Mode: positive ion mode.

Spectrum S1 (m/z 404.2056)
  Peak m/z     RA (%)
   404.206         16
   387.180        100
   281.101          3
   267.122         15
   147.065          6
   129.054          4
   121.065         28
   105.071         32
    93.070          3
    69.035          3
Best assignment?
Ion C22H30NO6+, likely [M+NH4]+ of C22H26O6; structure open. (p = 0.99). tR 29 s.
Peaks: 105.071: C8H9+; 121.065: C8H9O+; 129.054: C6H9O3+; 147.065: C6H11O4+; 267.122: C14H19O5+; 387.180: C22H27O6+; 404.206: precursor
Ranked candidates for C22H26O6 [M+NH4]+: 47% Cc1ccc(C2OC3COC(c4ccc(C)cc4)OC3C(C(O)CO)O2)cc1; 6% Cc1cccc(C2OC3COC(c4cccc(C)c4)OC3C(C(O)CO)O2)c1; 5% Cc1ccccc1C1OC2COC(c3ccccc3C)OC2C(C(O)CO)O1; 4% Cc1ccc(C2OCC(C3OC(c4ccc(C)cc4)OC3C(O)CO)O2)cc1; 38% not listed

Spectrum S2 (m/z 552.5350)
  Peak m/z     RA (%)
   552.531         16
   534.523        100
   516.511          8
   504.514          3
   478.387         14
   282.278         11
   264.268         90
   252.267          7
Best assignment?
ceramide; Cer 18:1;O2/17:0; C35H69NO3; [M+H]+. tR 423 s.
Peaks: 252.267: C17H34N+; 264.268: C18H34N+; 282.278: C18H36NO+; 516.511: C35H66NO+; 534.523: C35H68NO2+; 552.531: precursor

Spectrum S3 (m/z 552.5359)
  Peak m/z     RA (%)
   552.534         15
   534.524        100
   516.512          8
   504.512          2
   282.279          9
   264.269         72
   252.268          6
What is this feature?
Fragments are those of a ceramide. Mass fits Cer 18:1;O2/17:0, C35H69NO3, as [M+H]+. Double-bond positions are not determined. tR 443 s.
Peaks: 252.268: C17H34N+; 264.269: C18H34N+; 282.279: C18H36NO+; 516.512: C35H66NO+; 534.524: C35H68NO2+; 552.534: precursor

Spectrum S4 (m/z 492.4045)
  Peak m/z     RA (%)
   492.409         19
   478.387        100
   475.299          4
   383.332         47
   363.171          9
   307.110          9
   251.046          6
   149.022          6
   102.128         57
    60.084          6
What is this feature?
Ion formula C30H54NO4+; adduct and structure open. (p = 0.92). tR 476 s.
Peaks: 149.022: C8H5O3+; 383.332: C27H43O+; 478.387: C29H52NO4+; 492.409: precursor

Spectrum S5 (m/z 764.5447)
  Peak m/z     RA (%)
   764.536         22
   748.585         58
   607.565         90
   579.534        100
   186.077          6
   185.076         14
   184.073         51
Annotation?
Lipid: PS 34:0 (C40H78NO10P, [M+H]+). tR 479 s.
Peaks: 579.534: C37H71O4+; 607.565: C39H75O4+; 764.536: precursor

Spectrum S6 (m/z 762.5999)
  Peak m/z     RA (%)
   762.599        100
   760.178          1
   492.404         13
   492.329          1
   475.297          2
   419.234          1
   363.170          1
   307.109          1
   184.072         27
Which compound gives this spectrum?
PC 34:0, C42H84NO8P, [M+H]+; phosphatidylcholine by its class-specific fragments. tR 588 s.
Peaks: 184.072: C5H15NO4P+; 363.170: C20H28O4P+; 762.599: precursor

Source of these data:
Sample metadata: run type: pooled QC
Project: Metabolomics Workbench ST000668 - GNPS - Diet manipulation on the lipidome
